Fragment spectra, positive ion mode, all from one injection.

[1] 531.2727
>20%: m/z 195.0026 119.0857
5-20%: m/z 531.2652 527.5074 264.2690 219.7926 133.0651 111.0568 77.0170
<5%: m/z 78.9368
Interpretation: No confident match or formula. tR 478 s.

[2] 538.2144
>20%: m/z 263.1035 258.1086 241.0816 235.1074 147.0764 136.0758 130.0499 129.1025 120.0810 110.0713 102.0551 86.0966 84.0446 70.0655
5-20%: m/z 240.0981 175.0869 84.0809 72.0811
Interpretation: Likely formula C23H31N5O10 ([M+H]+, ion C23H32N5O10+). Likely class: Polypeptides. tR 41 s.
Peaks: 70.0655: C4H8N+; 72.0811: C4H10N+; 84.0446: C4H6NO+; 84.0809: C5H10N+; 86.0966: C5H12N+; 102.0551: C4H8NO2+; 110.0713: C5H8N3+; 120.0810: C8H10N+; 130.0499: C5H8NO3+; 136.0758: C8H10NO+; 147.0764: C5H11N2O3+; 175.0869: C10H11N2O+; 235.1074: C12H15N2O3+; 240.0981: C10H14N3O4+; 241.0816: C10H13N2O5+; 258.1086: C10H16N3O5+; 263.1035: C13H15N2O4+
Possible structures for C23H31N5O10 [M+H]+ (probability): NC(=O)CCC(NC(=O)C(CCC(=O)O)NC(=O)C(Cc1ccccc1)NC(=O)C(N)CC(=O)O)C(=O)O (in silico): 16%; something else: 84%

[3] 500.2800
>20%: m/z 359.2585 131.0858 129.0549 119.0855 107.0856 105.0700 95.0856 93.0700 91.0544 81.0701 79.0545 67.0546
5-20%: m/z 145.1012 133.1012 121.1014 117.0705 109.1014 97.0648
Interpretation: Composition C25H43NO7P+; not identified further. Likely class: Glycerophospholipids. tR 337 s.
Peaks: 67.0546: C5H7+; 79.0545: C6H7+; 81.0701: C6H9+; 91.0544: C7H7+; 93.0700: C7H9+; 95.0856: C7H11+; 97.0648: C6H9O+; 105.0700: C8H9+; 107.0856: C8H11+; 109.1014: C8H13+; 117.0705: C9H9+; 119.0855: C9H11+; 121.1014: C9H13+; 129.0549: C6H9O3+; 131.0858: C10H11+; 133.1012: C10H13+; 145.1012: C11H13+; 359.2585: C23H35O3+

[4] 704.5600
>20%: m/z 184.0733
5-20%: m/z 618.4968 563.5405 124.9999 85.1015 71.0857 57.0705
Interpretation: Composition C39H79NO7P+; not identified further. Likely class: Glycerophospholipids. tR 530 s.
Peaks: 57.0705: C4H9+; 71.0857: C5H11+; 85.1015: C6H13+; 124.9999: C2H6O4P+; 184.0733: C5H15NO4P+; 563.5405: C37H71O3+

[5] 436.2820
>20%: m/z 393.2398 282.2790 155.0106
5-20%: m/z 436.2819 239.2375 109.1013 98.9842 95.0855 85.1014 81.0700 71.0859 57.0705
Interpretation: Composition C21H43NO6P+; not identified further. Likely class: Glycerophospholipids. tR 368 s.
Peaks: 57.0705: C4H9+; 71.0859: C5H11+; 81.0700: C6H9+; 85.1014: C6H13+; 95.0855: C7H11+; 98.9842: H4O4P+; 109.1013: C8H13+; 155.0106: C3H8O5P+; 239.2375: C16H31O+; 282.2790: C18H36NO+; 393.2398: C19H38O6P+ (loss of C2H5N); 436.2819: precursor

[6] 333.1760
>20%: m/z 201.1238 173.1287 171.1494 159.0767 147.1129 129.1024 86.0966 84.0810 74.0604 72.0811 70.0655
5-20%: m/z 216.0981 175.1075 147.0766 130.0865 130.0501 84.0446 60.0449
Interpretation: Likely formula C13H24N4O6 ([M+H]+, ion C13H25N4O6+). tR 22 s.
Peaks: 60.0449: C2H6NO+; 70.0655: C4H8N+; 72.0811: C4H10N+; 74.0604: C3H8NO+; 84.0446: C4H6NO+; 84.0810: C5H10N+; 86.0966: C5H12N+; 130.0501: C5H8NO3+; 130.0865: C6H12NO2+; 147.0766: C5H11N2O3+; 147.1129: C6H15N2O2+; 159.0767: C6H11N2O3+; 171.1494: C9H19N2O+; 173.1287: C8H17N2O2+; 175.1075: C7H15N2O3+; 201.1238: C9H17N2O3+; 216.0981: C8H14N3O4+

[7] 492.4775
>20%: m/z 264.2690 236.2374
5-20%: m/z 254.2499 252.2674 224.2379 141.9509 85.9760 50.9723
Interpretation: Cer 32:1;O2, C32H63NO3, [M+H-H2O]+; ceramide by its class-specific fragments. Sum composition; the individual chains are not resolved. tR 591 s.
Peaks: 224.2379: C15H30N+; 236.2374: C16H30N+; 264.2690: C18H34N+

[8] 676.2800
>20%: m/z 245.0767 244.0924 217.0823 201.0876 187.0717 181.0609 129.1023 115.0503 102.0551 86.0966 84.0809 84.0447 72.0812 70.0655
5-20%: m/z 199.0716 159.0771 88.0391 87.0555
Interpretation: Likely formula C26H41N7O14 ([M+H]+, ion C26H42N7O14+). Likely class: Polypeptides. tR 32 s.
Peaks: 70.0655: C4H8N+; 72.0812: C4H10N+; 84.0447: C4H6NO+; 84.0809: C5H10N+; 86.0966: C5H12N+; 87.0555: C3H7N2O+; 88.0391: C3H6NO2+; 102.0551: C4H8NO2+; 115.0503: C4H7N2O2+; 159.0771: C6H11N2O3+; 181.0609: C8H9N2O3+; 187.0717: C7H11N2O4+; 199.0716: C8H11N2O4+; 217.0823: C8H13N2O5+; 244.0924: C9H14N3O5+; 245.0767: C9H13N2O6+
Possible structures for C26H41N7O14 [M+H]+ (probability): CC(NC(=O)C(CCC(=O)O)NC(=O)CNC(=O)CNC(=O)C(NC(=O)C(CCC(=O)O)NC(=O)C(N)CC(=O)O)C(C)C)C(=O)O (in silico): 15%; something else: 85%

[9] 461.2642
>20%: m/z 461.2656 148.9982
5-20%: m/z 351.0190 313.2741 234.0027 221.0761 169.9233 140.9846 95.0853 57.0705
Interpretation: Likely formula C21H43O7P ([M+Na]+, ion C21H43NaO7P+). Likely class: Glycerophospholipids. tR 478 s.
Peaks: 57.0705: C4H9+; 95.0853: C7H11+; 148.9982: C2H7NaO4P+; 313.2741: C19H37O3+; 461.2656: precursor
Possible structures for C21H43O7P [M+Na]+ (probability): CCCCCCCCCCCCCCCC(=O)OCC(O)COP(=O)(OC)OC: 36%; CCCCCCCCCCCCCCCC(=O)OCC(O)COP(=O)(O)OCC: 20%; something else: 44%

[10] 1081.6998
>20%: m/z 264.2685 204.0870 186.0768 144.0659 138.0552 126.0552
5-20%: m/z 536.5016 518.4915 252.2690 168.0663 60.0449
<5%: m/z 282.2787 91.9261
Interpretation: Composition C54H101N2O19+; not identified further. Likely class: Sphingolipids. tR 537 s.
Peaks: 60.0449: C2H6NO+; 126.0552: C6H8NO2+; 138.0552: C7H8NO2+; 144.0659: C6H10NO3+; 168.0663: C8H10NO3+; 186.0768: C8H12NO4+; 204.0870: C8H14NO5+; 252.2690: C17H34N+; 264.2685: C18H34N+; 282.2787: C18H36NO+; 518.4915: C34H64NO2+

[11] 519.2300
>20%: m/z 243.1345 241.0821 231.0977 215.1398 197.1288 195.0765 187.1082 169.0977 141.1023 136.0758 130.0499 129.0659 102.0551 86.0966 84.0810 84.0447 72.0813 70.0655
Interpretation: Likely formula C21H34N4O11 ([M+H]+, ion C21H35N4O11+). tR 85 s.
Peaks: 70.0655: C4H8N+; 72.0813: C4H10N+; 84.0447: C4H6NO+; 84.0810: C5H10N+; 86.0966: C5H12N+; 102.0551: C4H8NO2+; 129.0659: C5H9N2O2+; 130.0499: C5H8NO3+; 136.0758: C8H10NO+; 141.1023: C7H13N2O+; 169.0977: C8H13N2O2+; 187.1082: C8H15N2O3+; 195.0765: C9H11N2O3+; 197.1288: C10H17N2O2+; 215.1398: C10H19N2O3+; 231.0977: C9H15N2O5+; 241.0821: C10H13N2O5+; 243.1345: C11H19N2O4+
Possible structures for C21H34N4O11 [M+H]+ (probability): CC(C)CC(NC(=O)C(CCC(=O)O)NC(=O)C(CCC(=O)O)NC(=O)C(N)CCC(=O)O)C(=O)O (in silico): 9%; CCC(C)C(NC(=O)C(CCC(=O)O)NC(=O)C(CCC(=O)O)NC(=O)C(N)CCC(=O)O)C(=O)O (in silico): 6%; something else: 85%

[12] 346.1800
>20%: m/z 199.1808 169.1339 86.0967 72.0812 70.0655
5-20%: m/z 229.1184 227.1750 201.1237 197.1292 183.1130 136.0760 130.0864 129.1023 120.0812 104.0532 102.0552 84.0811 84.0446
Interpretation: Likely formula C15H27N3O4S ([M+H]+, ion C15H28N3O4S+). Likely class: Carboxylic acids and derivatives. tR 65 s.
Peaks: 70.0655: C4H8N+; 72.0812: C4H10N+; 84.0446: C4H6NO+; 84.0811: C5H10N+; 86.0967: C5H12N+; 102.0552: C4H8NO2+; 104.0532: C4H10NS+; 120.0812: C8H10N+; 130.0864: C6H12NO2+; 136.0760: C8H10NO+; 169.1339: C9H17N2O+; 183.1130: C9H15N2O2+; 197.1292: C10H17N2O2+; 199.1808: C11H23N2O+; 201.1237: C9H17N2O3+; 227.1750: C12H23N2O2+; 229.1184: C10H17N2O4+
Possible structures for C15H27N3O4S [M+H]+ (probability): Pro-Val-Met, CSCCC(NC(=O)C(NC(=O)C1CCCN1)C(C)C)C(=O)O: 8%; Pro-Met-Val, CSCCC(NC(=O)C1CCCN1)C(=O)NC(C(=O)O)C(C)C: 3%; something else: 89%

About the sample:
Sample origin: Mus musculus
Acquired on: Q Exactive
Preparation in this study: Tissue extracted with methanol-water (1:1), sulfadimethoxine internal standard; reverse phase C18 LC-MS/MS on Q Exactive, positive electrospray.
Extract: methanol-water (1:1)
Method: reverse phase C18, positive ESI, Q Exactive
Dataset: ABX 3D Mouse Plates 1-16
